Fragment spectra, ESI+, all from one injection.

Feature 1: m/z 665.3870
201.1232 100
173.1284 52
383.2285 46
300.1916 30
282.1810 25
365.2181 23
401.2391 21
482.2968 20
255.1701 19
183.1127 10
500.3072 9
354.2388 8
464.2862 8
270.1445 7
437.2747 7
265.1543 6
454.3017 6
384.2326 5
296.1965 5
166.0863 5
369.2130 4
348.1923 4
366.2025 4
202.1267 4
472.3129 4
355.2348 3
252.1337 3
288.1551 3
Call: Ion C32H53N6O9+, likely [M+H]+ of C32H52N6O9; structure open. It comes off at 251 s.
Peaks: 166.0863 C9H12NO2+; 173.1284 C8H17N2O2+; 183.1127 C9H15N2O2+; 201.1232 C9H17N2O3+; 255.1701 C13H23N2O3+; 265.1543 C14H21N2O3+; 270.1445 C12H20N3O4+; 282.1810 C14H24N3O3+; 296.1965 C15H26N3O3+; 300.1916 C14H26N3O4+; 354.2388 C18H32N3O4+; 401.2391 C18H33N4O6+; 482.2968 C23H40N5O6+; 500.3072 C23H42N5O7+

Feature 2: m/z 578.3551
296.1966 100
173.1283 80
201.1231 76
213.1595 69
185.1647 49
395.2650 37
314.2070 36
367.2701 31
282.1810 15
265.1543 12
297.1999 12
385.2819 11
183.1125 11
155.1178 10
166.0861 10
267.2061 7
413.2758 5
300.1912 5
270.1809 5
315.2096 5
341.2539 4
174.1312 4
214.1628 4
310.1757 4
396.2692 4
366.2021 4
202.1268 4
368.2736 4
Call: Ion C29H48N5O7+, likely [M+H]+ of C29H47N5O7; structure open. It comes off at 252 s.
Peaks: 155.1178 C8H15N2O+; 166.0861 C9H12NO2+; 173.1283 C8H17N2O2+; 183.1125 C9H15N2O2+; 185.1647 C10H21N2O+; 201.1231 C9H17N2O3+; 213.1595 C11H21N2O2+; 265.1543 C14H21N2O3+; 267.2061 C15H27N2O2+; 270.1809 C13H24N3O3+; 282.1810 C14H24N3O3+; 296.1966 C15H26N3O3+; 300.1912 C14H26N3O4+; 310.1757 C15H24N3O4+; 314.2070 C15H28N3O4+; 341.2539 C17H33N4O3+; 385.2819 C19H37N4O4+; 395.2650 C20H35N4O4+; 413.2758 C20H37N4O5+

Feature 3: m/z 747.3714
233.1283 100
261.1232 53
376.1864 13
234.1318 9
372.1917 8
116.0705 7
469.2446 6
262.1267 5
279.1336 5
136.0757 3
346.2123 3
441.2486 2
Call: Ion C39H51N6O9+, likely [M+H]+ of C39H50N6O9; structure open. Likely class: Polypeptides. It comes off at 254 s.
Peaks: 116.0705 C5H10NO2+; 233.1283 C13H17N2O2+; 261.1232 C14H17N2O3+; 279.1336 C14H19N2O4+; 372.1917 C20H26N3O4+; 376.1864 C19H26N3O5+

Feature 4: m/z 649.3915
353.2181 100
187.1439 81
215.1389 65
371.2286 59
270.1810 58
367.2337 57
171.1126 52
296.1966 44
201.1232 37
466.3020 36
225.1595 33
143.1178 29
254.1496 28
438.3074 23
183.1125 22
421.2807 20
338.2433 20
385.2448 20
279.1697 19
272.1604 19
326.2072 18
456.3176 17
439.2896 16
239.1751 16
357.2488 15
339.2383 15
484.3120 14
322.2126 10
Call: Ion C32H53N6O8+, likely [M+H]+ of C32H52N6O8; structure open. It comes off at 266 s.
Peaks: 143.1178 C7H15N2O+; 171.1126 C8H15N2O2+; 183.1125 C9H15N2O2+; 187.1439 C9H19N2O2+; 201.1232 C9H17N2O3+; 215.1389 C10H19N2O3+; 225.1595 C12H21N2O2+; 239.1751 C13H23N2O2+; 254.1496 C12H20N3O3+; 270.1810 C13H24N3O3+; 272.1604 C12H22N3O4+; 279.1697 C15H23N2O3+; 296.1966 C15H26N3O3+; 322.2126 C17H28N3O3+; 326.2072 C16H28N3O4+; 338.2433 C18H32N3O3+; 357.2488 C17H33N4O4+; 371.2286 C17H31N4O5+; 385.2448 C18H33N4O5+; 456.3176 C22H42N5O5+; 466.3020 C23H40N5O5+; 484.3120 C23H42N5O6+

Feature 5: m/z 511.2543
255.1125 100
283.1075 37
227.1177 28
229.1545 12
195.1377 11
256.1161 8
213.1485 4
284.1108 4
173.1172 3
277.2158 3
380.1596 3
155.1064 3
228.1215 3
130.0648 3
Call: Ion C27H35N4O6+, likely [M+H]+ of C27H34N4O6; structure open. It comes off at 267 s.
Peaks: 195.1377 C12H19O2+; 213.1485 C12H21O3+; 227.1177 C14H15N2O+; 229.1545 C11H21N2O3+; 255.1125 C15H15N2O2+; 283.1075 C16H15N2O3+

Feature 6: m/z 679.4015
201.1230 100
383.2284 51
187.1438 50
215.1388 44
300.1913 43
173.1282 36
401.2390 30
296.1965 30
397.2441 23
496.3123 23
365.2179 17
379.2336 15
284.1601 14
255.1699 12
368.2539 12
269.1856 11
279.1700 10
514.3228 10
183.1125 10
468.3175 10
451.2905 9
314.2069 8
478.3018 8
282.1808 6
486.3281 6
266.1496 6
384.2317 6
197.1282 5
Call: Ion C33H55N6O9+, likely [M+H]+ of C33H54N6O9; structure open. It comes off at 267 s.
Peaks: 173.1282 C8H17N2O2+; 183.1125 C9H15N2O2+; 187.1438 C9H19N2O2+; 197.1282 C10H17N2O2+; 201.1230 C9H17N2O3+; 215.1388 C10H19N2O3+; 255.1699 C13H23N2O3+; 266.1496 C13H20N3O3+; 269.1856 C14H25N2O3+; 279.1700 C15H23N2O3+; 282.1808 C14H24N3O3+; 284.1601 C13H22N3O4+; 296.1965 C15H26N3O3+; 300.1913 C14H26N3O4+; 314.2069 C15H28N3O4+; 368.2539 C19H34N3O4+; 401.2390 C18H33N4O6+; 486.3281 C23H44N5O6+; 496.3123 C24H42N5O6+; 514.3228 C24H44N5O7+

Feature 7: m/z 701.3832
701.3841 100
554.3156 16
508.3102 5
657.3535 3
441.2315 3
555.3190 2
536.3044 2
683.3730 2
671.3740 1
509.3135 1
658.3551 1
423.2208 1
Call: Ion C33H54N6NaO9+, likely [M+Na]+ of C33H54N6O9; structure open. It comes off at 267 s.
Peaks: 536.3044 C24H43N5NaO7+; 671.3740 C32H52N6NaO8+; 683.3730 C33H52N6NaO8+; 701.3841 C33H54N6NaO9+ (precursor)

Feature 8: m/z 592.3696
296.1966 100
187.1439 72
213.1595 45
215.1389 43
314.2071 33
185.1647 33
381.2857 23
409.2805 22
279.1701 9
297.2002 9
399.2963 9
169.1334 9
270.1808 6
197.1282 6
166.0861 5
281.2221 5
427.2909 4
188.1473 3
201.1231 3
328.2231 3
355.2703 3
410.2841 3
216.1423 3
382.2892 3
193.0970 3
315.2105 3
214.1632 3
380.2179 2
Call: Ion C30H50N5O7+, likely [M+H]+ of C30H49N5O7; structure open. It comes off at 268 s.
Peaks: 166.0861 C9H12NO2+; 169.1334 C9H17N2O+; 185.1647 C10H21N2O+; 187.1439 C9H19N2O2+; 197.1282 C10H17N2O2+; 213.1595 C11H21N2O2+; 215.1389 C10H19N2O3+; 270.1808 C13H24N3O3+; 279.1701 C15H23N2O3+; 281.2221 C16H29N2O2+; 296.1966 C15H26N3O3+; 314.2071 C15H28N3O4+; 399.2963 C20H39N4O4+; 409.2805 C21H37N4O4+

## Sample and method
Source: Streptomyces sp.
Acquired on: Q Exactive
Preparation in this study: Strains grown 14 days at 28 C on solid ISP-2 in 96-deep-well plates, extracted with methanol by sonication, dried, redissolved in 50% methanol. Kinetex C18 UHPLC, Q Exactive, positive mode DDA.
Study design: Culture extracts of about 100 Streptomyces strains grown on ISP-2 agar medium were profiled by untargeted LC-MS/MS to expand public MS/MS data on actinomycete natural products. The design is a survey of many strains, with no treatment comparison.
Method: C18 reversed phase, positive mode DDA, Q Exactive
Material: culture extract
Medium: ISP-2 agar
Time: 14 days
Extract: methanol
Project: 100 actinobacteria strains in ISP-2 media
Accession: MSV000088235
